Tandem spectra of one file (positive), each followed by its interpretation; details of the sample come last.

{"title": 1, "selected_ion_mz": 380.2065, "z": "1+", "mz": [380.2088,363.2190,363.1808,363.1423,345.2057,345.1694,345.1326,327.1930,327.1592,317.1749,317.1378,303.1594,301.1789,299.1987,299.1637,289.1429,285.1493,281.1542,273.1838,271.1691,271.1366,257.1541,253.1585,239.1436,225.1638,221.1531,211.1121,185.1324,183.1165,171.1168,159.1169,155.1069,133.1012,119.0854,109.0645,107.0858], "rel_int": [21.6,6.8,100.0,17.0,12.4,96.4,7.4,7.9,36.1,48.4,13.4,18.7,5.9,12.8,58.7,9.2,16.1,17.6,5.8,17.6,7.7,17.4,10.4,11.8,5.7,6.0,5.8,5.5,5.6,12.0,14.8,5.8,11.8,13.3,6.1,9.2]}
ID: Likely formula C20H26O6 ([M+NH4]+, ion C20H30NO6+). Eluted at 7.4 min.
Fragment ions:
  107.0858 C8H11+
  109.0645 C7H9O+
  119.0854 C9H11+
  133.1012 C10H13+
  155.1069 C9H15O2+
  159.1169 C12H15+
  171.1168 C13H15+
  183.1165 C14H15+
  185.1324 C14H17+
  221.1531 C14H21O2+
  225.1638 C17H21+
  239.1436 C17H19O+
  253.1585 C18H21O+
  257.1541 C17H21O2+
  271.1691 C18H23O2+
  281.1542 C19H21O2+
  285.1493 C18H21O3+
  289.1429 C17H21O4+
  299.1637 C19H23O3+
  301.1789 C19H25O3+
  303.1594 C18H23O4+
  317.1378 C18H21O5+
  317.1749 C19H25O4+
  327.1592 C20H23O4+
  345.1694 C20H25O5+
  363.1808 C20H27O6+
  380.2088 C20H30NO6+ (precursor)

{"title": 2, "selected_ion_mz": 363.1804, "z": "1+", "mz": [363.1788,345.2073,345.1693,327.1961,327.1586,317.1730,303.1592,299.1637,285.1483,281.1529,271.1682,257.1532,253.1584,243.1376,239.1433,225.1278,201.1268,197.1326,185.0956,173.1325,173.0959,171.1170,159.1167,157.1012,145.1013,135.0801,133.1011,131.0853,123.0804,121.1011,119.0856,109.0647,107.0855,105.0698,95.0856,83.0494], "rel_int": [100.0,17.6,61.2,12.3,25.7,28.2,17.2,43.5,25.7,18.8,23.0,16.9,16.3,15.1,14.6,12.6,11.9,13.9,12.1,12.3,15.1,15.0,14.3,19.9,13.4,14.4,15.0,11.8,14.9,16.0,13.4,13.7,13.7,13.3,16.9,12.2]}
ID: Likely formula C20H26O6 ([M+H]+, ion C20H27O6+). Eluted at 7.4 min.
Fragment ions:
  83.0494 C5H7O+
  95.0856 C7H11+
  105.0698 C8H9+
  107.0855 C8H11+
  109.0647 C7H9O+
  119.0856 C9H11+
  121.1011 C9H13+
  123.0804 C8H11O+
  131.0853 C10H11+
  133.1011 C10H13+
  135.0801 C9H11O+
  145.1013 C11H13+
  157.1012 C12H13+
  159.1167 C12H15+
  171.1170 C13H15+
  173.0959 C12H13O+
  173.1325 C13H17+
  185.0956 C13H13O+
  197.1326 C15H17+
  201.1268 C14H17O+
  225.1278 C16H17O+
  239.1433 C17H19O+
  243.1376 C16H19O2+
  253.1584 C18H21O+
  257.1532 C17H21O2+
  281.1529 C19H21O2+
  285.1483 C18H21O3+
  299.1637 C19H23O3+
  303.1592 C18H23O4+
  327.1586 C20H23O4+
  345.1693 C20H25O5+
  363.1788 C20H27O6+ (precursor)

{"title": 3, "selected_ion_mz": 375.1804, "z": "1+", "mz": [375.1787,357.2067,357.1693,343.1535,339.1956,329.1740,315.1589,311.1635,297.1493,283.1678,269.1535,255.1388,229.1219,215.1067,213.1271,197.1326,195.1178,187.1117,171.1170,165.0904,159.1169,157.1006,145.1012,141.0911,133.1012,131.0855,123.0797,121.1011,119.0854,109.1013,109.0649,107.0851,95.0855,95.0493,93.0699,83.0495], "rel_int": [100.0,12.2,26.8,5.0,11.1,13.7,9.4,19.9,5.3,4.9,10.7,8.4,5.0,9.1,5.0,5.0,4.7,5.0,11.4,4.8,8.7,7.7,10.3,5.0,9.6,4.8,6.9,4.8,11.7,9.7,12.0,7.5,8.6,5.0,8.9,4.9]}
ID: The ion is C21H27O6+. Eluted at 7.4 min.
Fragment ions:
  83.0495 C5H7O+
  93.0699 C7H9+
  95.0493 C6H7O+
  95.0855 C7H11+
  107.0851 C8H11+
  109.0649 C7H9O+
  109.1013 C8H13+
  119.0854 C9H11+
  121.1011 C9H13+
  123.0797 C8H11O+
  131.0855 C10H11+
  133.1012 C10H13+
  141.0911 C8H13O2+
  145.1012 C11H13+
  157.1006 C12H13+
  159.1169 C12H15+
  165.0904 C10H13O2+
  171.1170 C13H15+
  187.1117 C13H15O+
  195.1178 C15H15+
  197.1326 C15H17+
  213.1271 C15H17O+
  215.1067 C14H15O2+
  229.1219 C15H17O2+
  255.1388 C17H19O2+
  269.1535 C18H21O2+
  297.1493 C19H21O3+
  311.1635 C20H23O3+
  315.1589 C19H23O4+
  329.1740 C20H25O4+
  343.1535 C20H23O5+
  357.1693 C21H25O5+
  375.1787 C21H27O6+ (precursor)

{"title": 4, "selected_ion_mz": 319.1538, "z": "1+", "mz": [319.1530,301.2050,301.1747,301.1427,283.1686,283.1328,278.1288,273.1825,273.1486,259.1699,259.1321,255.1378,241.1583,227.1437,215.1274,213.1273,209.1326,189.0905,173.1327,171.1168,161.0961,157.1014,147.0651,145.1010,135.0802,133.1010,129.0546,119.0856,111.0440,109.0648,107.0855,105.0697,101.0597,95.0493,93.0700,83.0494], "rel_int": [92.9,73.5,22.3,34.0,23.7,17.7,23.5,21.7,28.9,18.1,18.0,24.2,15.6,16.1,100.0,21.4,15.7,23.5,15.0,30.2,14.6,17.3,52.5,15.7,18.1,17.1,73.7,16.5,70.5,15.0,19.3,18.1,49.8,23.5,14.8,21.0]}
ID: The ion is C18H23O5+. Eluted at 7.4 min.
Fragment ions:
  83.0494 C5H7O+
  93.0700 C7H9+
  95.0493 C6H7O+
  101.0597 C5H9O2+
  105.0697 C8H9+
  107.0855 C8H11+
  109.0648 C7H9O+
  111.0440 C6H7O2+
  119.0856 C9H11+
  129.0546 C6H9O3+
  133.1010 C10H13+
  135.0802 C9H11O+
  145.1010 C11H13+
  147.0651 C6H11O4+
  157.1014 C12H13+
  161.0961 C11H13O+
  171.1168 C13H15+
  173.1327 C13H17+
  189.0905 C12H13O2+
  209.1326 C16H17+
  213.1273 C15H17O+
  215.1274 C11H19O4+
  227.1437 C16H19O+
  241.1583 C17H21O+
  255.1378 C17H19O2+
  259.1321 C16H19O3+
  273.1486 C17H21O3+
  283.1328 C18H19O3+
  301.1427 C18H21O4+
  319.1530 C18H23O5+ (precursor)

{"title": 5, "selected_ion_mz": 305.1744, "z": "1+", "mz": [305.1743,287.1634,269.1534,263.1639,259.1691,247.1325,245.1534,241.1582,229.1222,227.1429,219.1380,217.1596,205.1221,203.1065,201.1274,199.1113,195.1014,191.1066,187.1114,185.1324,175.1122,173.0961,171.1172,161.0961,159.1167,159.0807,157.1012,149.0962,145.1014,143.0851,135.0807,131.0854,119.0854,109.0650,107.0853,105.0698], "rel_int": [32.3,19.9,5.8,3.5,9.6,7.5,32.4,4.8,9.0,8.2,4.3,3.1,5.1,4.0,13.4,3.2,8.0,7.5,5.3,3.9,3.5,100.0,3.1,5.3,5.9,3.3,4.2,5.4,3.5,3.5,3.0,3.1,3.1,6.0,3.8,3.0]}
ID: The ion is C18H25O4+. Eluted at 7.4 min.
Fragment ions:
  109.0650 C7H9O+
  149.0962 C10H13O+
  157.1012 C12H13+
  159.1167 C12H15+
  161.0961 C11H13O+
  173.0961 C12H13O+
  187.1114 C13H15O+
  191.1066 C12H15O2+
  195.1014 C11H15O3+
  201.1274 C14H17O+
  205.1221 C13H17O2+
  219.1380 C14H19O2+
  227.1429 C16H19O+
  229.1222 C15H17O2+
  241.1582 C17H21O+
  245.1534 C16H21O2+
  247.1325 C15H19O3+
  259.1691 C17H23O2+
  269.1534 C18H21O2+
  287.1634 C18H23O3+
  305.1743 C18H25O4+ (precursor)

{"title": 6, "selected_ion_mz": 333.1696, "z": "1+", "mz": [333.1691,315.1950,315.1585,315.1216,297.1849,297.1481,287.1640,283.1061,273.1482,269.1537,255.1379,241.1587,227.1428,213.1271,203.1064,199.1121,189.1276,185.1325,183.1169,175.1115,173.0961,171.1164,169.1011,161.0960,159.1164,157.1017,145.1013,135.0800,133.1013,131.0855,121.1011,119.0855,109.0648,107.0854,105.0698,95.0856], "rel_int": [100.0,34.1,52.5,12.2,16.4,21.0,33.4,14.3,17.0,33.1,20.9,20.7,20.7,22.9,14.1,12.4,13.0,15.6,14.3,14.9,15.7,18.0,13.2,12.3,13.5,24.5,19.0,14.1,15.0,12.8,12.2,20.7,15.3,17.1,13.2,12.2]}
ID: The ion is C19H25O5+. Eluted at 7.4 min.
Fragment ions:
  95.0856 C7H11+
  105.0698 C8H9+
  107.0854 C8H11+
  109.0648 C7H9O+
  119.0855 C9H11+
  121.1011 C9H13+
  131.0855 C10H11+
  133.1013 C10H13+
  135.0800 C9H11O+
  145.1013 C11H13+
  157.1017 C12H13+
  159.1164 C12H15+
  161.0960 C11H13O+
  169.1011 C13H13+
  171.1164 C13H15+
  173.0961 C12H13O+
  175.1115 C12H15O+
  183.1169 C14H15+
  185.1325 C14H17+
  189.1276 C13H17O+
  199.1121 C14H15O+
  203.1064 C13H15O2+
  213.1271 C15H17O+
  227.1428 C16H19O+
  241.1587 C17H21O+
  255.1379 C17H19O2+
  269.1537 C18H21O2+
  273.1482 C17H21O3+
  287.1640 C18H23O3+
  297.1481 C19H21O3+
  315.1585 C19H23O4+
  333.1691 C19H25O5+ (precursor)

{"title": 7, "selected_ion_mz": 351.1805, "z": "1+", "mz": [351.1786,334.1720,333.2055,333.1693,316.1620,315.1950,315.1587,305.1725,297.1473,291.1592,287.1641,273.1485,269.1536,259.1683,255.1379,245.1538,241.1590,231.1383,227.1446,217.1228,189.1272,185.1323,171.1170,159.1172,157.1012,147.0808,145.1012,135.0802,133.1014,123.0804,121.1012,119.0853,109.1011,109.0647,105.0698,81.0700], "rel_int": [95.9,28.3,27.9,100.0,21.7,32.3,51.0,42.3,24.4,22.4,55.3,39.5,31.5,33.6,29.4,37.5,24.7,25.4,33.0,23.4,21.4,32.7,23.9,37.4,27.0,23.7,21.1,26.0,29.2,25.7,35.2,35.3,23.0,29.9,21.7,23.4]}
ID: The ion is C19H27O6+. Eluted at 7.4 min.
Fragment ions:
  81.0700 C6H9+
  105.0698 C8H9+
  109.0647 C7H9O+
  109.1011 C8H13+
  119.0853 C9H11+
  121.1012 C9H13+
  123.0804 C8H11O+
  133.1014 C10H13+
  135.0802 C9H11O+
  145.1012 C11H13+
  147.0808 C10H11O+
  157.1012 C12H13+
  159.1172 C12H15+
  171.1170 C13H15+
  185.1323 C14H17+
  189.1272 C13H17O+
  217.1228 C14H17O2+
  231.1383 C15H19O2+
  241.1590 C17H21O+
  245.1538 C16H21O2+
  255.1379 C17H19O2+
  259.1683 C17H23O2+
  269.1536 C18H21O2+
  273.1485 C17H21O3+
  287.1641 C18H23O3+
  291.1592 C17H23O4+
  315.1587 C19H23O4+
  333.1693 C19H25O5+
  351.1786 C19H27O6+ (precursor)

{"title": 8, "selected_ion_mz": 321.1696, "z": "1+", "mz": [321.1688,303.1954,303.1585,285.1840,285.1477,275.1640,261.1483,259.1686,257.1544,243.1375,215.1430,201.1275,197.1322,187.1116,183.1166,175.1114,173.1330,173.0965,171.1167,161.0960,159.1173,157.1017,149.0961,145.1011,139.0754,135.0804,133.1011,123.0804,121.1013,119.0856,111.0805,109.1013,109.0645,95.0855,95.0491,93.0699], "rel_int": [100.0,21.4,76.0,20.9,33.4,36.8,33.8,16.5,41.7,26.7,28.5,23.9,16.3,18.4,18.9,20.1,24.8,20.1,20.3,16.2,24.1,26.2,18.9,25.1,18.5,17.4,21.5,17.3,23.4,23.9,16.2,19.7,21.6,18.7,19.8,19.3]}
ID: Likely formula C18H24O5 ([M+H]+, ion C18H25O5+). Eluted at 7.4 min.
Fragment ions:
  93.0699 C7H9+
  95.0491 C6H7O+
  95.0855 C7H11+
  109.0645 C7H9O+
  109.1013 C8H13+
  111.0805 C7H11O+
  119.0856 C9H11+
  121.1013 C9H13+
  123.0804 C8H11O+
  133.1011 C10H13+
  135.0804 C9H11O+
  139.0754 C8H11O2+
  145.1011 C11H13+
  149.0961 C10H13O+
  157.1017 C12H13+
  159.1173 C12H15+
  161.0960 C11H13O+
  171.1167 C13H15+
  173.0965 C12H13O+
  173.1330 C13H17+
  175.1114 C12H15O+
  183.1166 C14H15+
  187.1116 C13H15O+
  197.1322 C15H17+
  201.1275 C14H17O+
  215.1430 C15H19O+
  243.1375 C16H19O2+
  257.1544 C17H21O2+
  259.1686 C17H23O2+
  261.1483 C16H21O3+
  275.1640 C17H23O3+
  285.1477 C18H21O3+
  303.1585 C18H23O4+
  321.1688 C18H25O5+ (precursor)

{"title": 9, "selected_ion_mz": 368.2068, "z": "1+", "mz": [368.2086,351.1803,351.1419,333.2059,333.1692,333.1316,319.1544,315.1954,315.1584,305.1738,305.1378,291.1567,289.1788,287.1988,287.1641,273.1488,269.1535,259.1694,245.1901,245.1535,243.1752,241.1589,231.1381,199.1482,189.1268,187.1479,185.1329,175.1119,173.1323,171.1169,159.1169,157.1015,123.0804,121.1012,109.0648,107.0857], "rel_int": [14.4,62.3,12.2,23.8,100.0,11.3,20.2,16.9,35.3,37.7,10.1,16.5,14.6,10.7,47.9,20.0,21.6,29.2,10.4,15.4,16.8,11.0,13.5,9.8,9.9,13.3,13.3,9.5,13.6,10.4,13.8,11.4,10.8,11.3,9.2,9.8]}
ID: Likely formula C19H26O6 ([M+NH4]+, ion C19H30NO6+). Eluted at 7.5 min.
Fragment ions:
  107.0857 C8H11+
  109.0648 C7H9O+
  121.1012 C9H13+
  123.0804 C8H11O+
  157.1015 C12H13+
  159.1169 C12H15+
  171.1169 C13H15+
  173.1323 C13H17+
  175.1119 C12H15O+
  185.1329 C14H17+
  187.1479 C14H19+
  189.1268 C13H17O+
  199.1482 C15H19+
  231.1381 C15H19O2+
  241.1589 C17H21O+
  243.1752 C17H23O+
  245.1535 C16H21O2+
  245.1901 C17H25O+
  259.1694 C17H23O2+
  269.1535 C18H21O2+
  273.1488 C17H21O3+
  287.1641 C18H23O3+
  305.1378 C17H21O5+
  305.1738 C18H25O4+
  315.1584 C19H23O4+
  319.1544 C18H23O5+
  333.1692 C19H25O5+
  351.1803 C19H27O6+
  368.2086 C19H30NO6+ (precursor)

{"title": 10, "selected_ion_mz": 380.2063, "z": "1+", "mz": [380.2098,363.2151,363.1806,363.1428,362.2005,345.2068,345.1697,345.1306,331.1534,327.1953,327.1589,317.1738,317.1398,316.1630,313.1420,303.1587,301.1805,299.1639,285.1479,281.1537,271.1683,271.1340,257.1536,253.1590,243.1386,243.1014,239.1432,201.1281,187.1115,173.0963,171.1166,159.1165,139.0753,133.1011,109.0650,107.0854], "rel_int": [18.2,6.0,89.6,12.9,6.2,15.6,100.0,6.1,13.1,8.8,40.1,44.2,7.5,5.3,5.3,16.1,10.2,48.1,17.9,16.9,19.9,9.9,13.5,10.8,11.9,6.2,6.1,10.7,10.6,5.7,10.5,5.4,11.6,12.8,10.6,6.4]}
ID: Likely formula C20H26O6 ([M+NH4]+, ion C20H30NO6+). Eluted at 7.5 min.
Fragment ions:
  107.0854 C8H11+
  109.0650 C7H9O+
  133.1011 C10H13+
  139.0753 C8H11O2+
  159.1165 C12H15+
  171.1166 C13H15+
  173.0963 C12H13O+
  187.1115 C13H15O+
  201.1281 C14H17O+
  239.1432 C17H19O+
  243.1386 C16H19O2+
  253.1590 C18H21O+
  257.1536 C17H21O2+
  271.1683 C18H23O2+
  281.1537 C19H21O2+
  285.1479 C18H21O3+
  299.1639 C19H23O3+
  301.1805 C19H25O3+
  303.1587 C18H23O4+
  317.1738 C19H25O4+
  327.1589 C20H23O4+
  331.1534 C19H23O5+
  345.1697 C20H25O5+
  363.1806 C20H27O6+
  380.2098 C20H30NO6+ (precursor)

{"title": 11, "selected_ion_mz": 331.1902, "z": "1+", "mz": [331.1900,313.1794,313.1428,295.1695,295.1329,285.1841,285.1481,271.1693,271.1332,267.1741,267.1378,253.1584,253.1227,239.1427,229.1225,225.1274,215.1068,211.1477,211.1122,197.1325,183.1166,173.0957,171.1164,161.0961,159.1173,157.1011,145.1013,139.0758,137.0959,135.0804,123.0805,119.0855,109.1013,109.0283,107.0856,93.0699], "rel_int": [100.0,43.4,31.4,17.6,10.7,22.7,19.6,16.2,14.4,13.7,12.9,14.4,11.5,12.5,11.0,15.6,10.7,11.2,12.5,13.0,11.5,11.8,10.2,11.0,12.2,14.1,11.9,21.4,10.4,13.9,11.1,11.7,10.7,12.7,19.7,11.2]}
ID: The ion is C20H27O4+. Eluted at 7.5 min.
Fragment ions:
  93.0699 C7H9+
  107.0856 C8H11+
  109.0283 C6H5O2+
  109.1013 C8H13+
  119.0855 C9H11+
  123.0805 C8H11O+
  135.0804 C9H11O+
  137.0959 C9H13O+
  139.0758 C8H11O2+
  145.1013 C11H13+
  157.1011 C12H13+
  159.1173 C12H15+
  161.0961 C11H13O+
  171.1164 C13H15+
  173.0957 C12H13O+
  183.1166 C14H15+
  197.1325 C15H17+
  211.1122 C15H15O+
  211.1477 C16H19+
  215.1068 C14H15O2+
  225.1274 C16H17O+
  229.1225 C15H17O2+
  239.1427 C17H19O+
  253.1227 C17H17O2+
  253.1584 C18H21O+
  267.1378 C18H19O2+
  267.1741 C19H23O+
  271.1332 C17H19O3+
  271.1693 C18H23O2+
  285.1481 C18H21O3+
  285.1841 C19H25O2+
  295.1695 C20H23O2+
  313.1794 C20H25O3+
  331.1900 C20H27O4+ (precursor)

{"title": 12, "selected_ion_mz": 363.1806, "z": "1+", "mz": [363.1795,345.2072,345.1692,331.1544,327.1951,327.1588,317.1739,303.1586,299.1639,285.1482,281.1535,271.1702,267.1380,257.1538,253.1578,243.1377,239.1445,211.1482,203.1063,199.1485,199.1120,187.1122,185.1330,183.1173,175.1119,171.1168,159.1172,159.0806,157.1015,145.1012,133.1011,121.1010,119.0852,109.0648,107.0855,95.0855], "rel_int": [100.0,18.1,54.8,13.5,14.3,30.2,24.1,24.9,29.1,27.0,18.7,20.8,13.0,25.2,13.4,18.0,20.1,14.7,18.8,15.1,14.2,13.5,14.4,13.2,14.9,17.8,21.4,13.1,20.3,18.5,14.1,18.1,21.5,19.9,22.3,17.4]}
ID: The ion is C20H27O6+. Eluted at 7.5 min.
Fragment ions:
  95.0855 C7H11+
  107.0855 C8H11+
  109.0648 C7H9O+
  119.0852 C9H11+
  121.1010 C9H13+
  133.1011 C10H13+
  145.1012 C11H13+
  157.1015 C12H13+
  159.0806 C11H11O+
  159.1172 C12H15+
  171.1168 C13H15+
  175.1119 C12H15O+
  183.1173 C14H15+
  185.1330 C14H17+
  187.1122 C13H15O+
  199.1120 C14H15O+
  199.1485 C15H19+
  203.1063 C13H15O2+
  211.1482 C16H19+
  243.1377 C16H19O2+
  253.1578 C18H21O+
  257.1538 C17H21O2+
  267.1380 C18H19O2+
  271.1702 C18H23O2+
  281.1535 C19H21O2+
  285.1482 C18H21O3+
  299.1639 C19H23O3+
  303.1586 C18H23O4+
  317.1739 C19H25O4+
  327.1588 C20H23O4+
  331.1544 C19H23O5+
  345.1692 C20H25O5+
  363.1795 C20H27O6+ (precursor)

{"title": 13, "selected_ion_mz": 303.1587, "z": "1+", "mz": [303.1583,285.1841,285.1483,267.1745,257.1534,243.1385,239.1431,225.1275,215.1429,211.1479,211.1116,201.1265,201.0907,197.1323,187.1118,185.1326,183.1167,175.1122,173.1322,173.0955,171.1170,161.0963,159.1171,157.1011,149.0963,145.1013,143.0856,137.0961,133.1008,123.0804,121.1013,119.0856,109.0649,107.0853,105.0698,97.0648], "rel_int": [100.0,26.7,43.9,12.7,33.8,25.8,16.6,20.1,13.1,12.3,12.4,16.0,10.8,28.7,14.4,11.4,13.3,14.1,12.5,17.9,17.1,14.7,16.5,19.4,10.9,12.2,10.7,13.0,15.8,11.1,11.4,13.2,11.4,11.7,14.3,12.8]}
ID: The ion is C18H23O4+. Eluted at 7.5 min.
Fragment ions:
  97.0648 C6H9O+
  105.0698 C8H9+
  107.0853 C8H11+
  109.0649 C7H9O+
  119.0856 C9H11+
  121.1013 C9H13+
  123.0804 C8H11O+
  133.1008 C10H13+
  137.0961 C9H13O+
  143.0856 C11H11+
  145.1013 C11H13+
  149.0963 C10H13O+
  157.1011 C12H13+
  159.1171 C12H15+
  161.0963 C11H13O+
  171.1170 C13H15+
  173.0955 C12H13O+
  173.1322 C13H17+
  175.1122 C12H15O+
  183.1167 C14H15+
  185.1326 C14H17+
  187.1118 C13H15O+
  197.1323 C15H17+
  201.0907 C13H13O2+
  201.1265 C14H17O+
  211.1116 C15H15O+
  211.1479 C16H19+
  215.1429 C15H19O+
  225.1275 C16H17O+
  239.1431 C17H19O+
  243.1385 C16H19O2+
  257.1534 C17H21O2+
  285.1483 C18H21O3+
  303.1583 C18H23O4+ (precursor)

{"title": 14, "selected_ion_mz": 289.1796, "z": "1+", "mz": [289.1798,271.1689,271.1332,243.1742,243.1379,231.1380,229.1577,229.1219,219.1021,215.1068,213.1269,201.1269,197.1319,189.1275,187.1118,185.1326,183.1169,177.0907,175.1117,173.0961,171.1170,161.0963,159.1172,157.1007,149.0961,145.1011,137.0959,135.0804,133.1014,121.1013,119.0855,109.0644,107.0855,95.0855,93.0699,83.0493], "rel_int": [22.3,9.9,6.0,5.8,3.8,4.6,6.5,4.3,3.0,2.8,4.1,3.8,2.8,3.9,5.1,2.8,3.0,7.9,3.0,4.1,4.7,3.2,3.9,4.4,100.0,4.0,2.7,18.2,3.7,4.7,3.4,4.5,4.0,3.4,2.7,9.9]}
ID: The ion is C18H25O3+. Eluted at 7.5 min.
Fragment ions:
  83.0493 C5H7O+
  109.0644 C7H9O+
  121.1013 C9H13+
  135.0804 C9H11O+
  145.1011 C11H13+
  149.0961 C10H13O+
  157.1007 C12H13+
  171.1170 C13H15+
  173.0961 C12H13O+
  177.0907 C11H13O2+
  187.1118 C13H15O+
  213.1269 C15H17O+
  229.1219 C15H17O2+
  231.1380 C15H19O2+
  243.1742 C17H23O+
  271.1689 C18H23O2+
  289.1798 C18H25O3+ (precursor)

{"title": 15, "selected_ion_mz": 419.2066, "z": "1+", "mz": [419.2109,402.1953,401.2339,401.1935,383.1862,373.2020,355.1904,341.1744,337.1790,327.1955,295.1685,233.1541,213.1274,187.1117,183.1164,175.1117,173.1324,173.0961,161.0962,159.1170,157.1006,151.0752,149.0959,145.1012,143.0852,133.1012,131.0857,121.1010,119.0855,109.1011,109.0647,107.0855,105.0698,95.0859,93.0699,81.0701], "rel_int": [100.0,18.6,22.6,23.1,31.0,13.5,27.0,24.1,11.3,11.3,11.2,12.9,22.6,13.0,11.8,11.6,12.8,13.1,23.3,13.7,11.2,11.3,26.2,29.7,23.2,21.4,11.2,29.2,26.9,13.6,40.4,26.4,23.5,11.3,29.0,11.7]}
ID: No confident match or formula. Eluted at 7.5 min.

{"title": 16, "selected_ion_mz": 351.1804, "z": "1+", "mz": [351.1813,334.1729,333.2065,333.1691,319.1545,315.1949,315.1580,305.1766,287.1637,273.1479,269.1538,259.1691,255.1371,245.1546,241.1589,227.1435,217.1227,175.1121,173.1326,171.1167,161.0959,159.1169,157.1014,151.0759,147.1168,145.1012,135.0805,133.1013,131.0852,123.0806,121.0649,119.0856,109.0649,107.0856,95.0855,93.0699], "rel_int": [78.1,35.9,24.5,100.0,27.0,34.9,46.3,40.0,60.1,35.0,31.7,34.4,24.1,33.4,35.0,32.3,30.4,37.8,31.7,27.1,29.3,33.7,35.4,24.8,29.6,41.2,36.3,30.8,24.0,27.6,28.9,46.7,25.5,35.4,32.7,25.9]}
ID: The ion is C19H27O6+. Eluted at 7.5 min.
Fragment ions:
  93.0699 C7H9+
  95.0855 C7H11+
  107.0856 C8H11+
  109.0649 C7H9O+
  119.0856 C9H11+
  121.0649 C8H9O+
  123.0806 C8H11O+
  131.0852 C10H11+
  133.1013 C10H13+
  135.0805 C9H11O+
  145.1012 C11H13+
  147.1168 C11H15+
  151.0759 C9H11O2+
  157.1014 C12H13+
  159.1169 C12H15+
  161.0959 C11H13O+
  171.1167 C13H15+
  173.1326 C13H17+
  175.1121 C12H15O+
  217.1227 C14H17O2+
  227.1435 C16H19O+
  241.1589 C17H21O+
  245.1546 C16H21O2+
  255.1371 C17H19O2+
  259.1691 C17H23O2+
  269.1538 C18H21O2+
  273.1479 C17H21O3+
  287.1637 C18H23O3+
  315.1580 C19H23O4+
  319.1545 C18H23O5+
  333.1691 C19H25O5+
  351.1813 C19H27O6+ (precursor)

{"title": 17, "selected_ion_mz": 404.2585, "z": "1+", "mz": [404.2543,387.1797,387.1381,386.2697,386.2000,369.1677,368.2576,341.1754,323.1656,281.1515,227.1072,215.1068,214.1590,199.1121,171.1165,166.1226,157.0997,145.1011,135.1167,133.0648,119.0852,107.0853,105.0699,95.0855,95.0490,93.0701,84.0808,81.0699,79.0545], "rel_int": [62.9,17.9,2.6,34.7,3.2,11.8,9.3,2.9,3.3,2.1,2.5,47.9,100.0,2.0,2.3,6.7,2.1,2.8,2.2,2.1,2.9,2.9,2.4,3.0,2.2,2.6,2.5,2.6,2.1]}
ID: Not annotated. Eluted at 7.5 min.

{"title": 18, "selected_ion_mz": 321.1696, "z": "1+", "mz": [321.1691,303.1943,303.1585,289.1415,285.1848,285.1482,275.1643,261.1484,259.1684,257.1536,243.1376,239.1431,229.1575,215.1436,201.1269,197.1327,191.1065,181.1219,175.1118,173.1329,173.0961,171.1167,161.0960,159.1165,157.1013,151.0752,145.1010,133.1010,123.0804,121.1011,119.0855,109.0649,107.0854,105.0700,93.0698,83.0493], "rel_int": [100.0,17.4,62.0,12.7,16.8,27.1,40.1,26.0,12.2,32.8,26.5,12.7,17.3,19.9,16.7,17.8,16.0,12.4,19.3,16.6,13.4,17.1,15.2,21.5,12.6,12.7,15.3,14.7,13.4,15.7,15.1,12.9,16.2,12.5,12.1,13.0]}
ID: Likely formula C18H24O5 ([M+H]+, ion C18H25O5+). Eluted at 7.6 min.
Fragment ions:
  83.0493 C5H7O+
  93.0698 C7H9+
  105.0700 C8H9+
  107.0854 C8H11+
  109.0649 C7H9O+
  119.0855 C9H11+
  121.1011 C9H13+
  123.0804 C8H11O+
  133.1010 C10H13+
  145.1010 C11H13+
  151.0752 C9H11O2+
  157.1013 C12H13+
  159.1165 C12H15+
  161.0960 C11H13O+
  171.1167 C13H15+
  173.0961 C12H13O+
  173.1329 C13H17+
  175.1118 C12H15O+
  181.1219 C11H17O2+
  191.1065 C12H15O2+
  197.1327 C15H17+
  201.1269 C14H17O+
  215.1436 C15H19O+
  239.1431 C17H19O+
  243.1376 C16H19O2+
  257.1536 C17H21O2+
  259.1684 C17H23O2+
  261.1484 C16H21O3+
  275.1643 C17H23O3+
  285.1482 C18H21O3+
  303.1585 C18H23O4+
  321.1691 C18H25O5+ (precursor)

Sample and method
Source given for the study: environmental samples
Instrument: Q Exactive
Method: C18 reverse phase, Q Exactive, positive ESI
Extract: solid phase extraction (PPL), methanol
Material: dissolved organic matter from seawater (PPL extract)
Title: Lab ETNP 2017 and 2018
Keywords: DOM, marine metabolomes
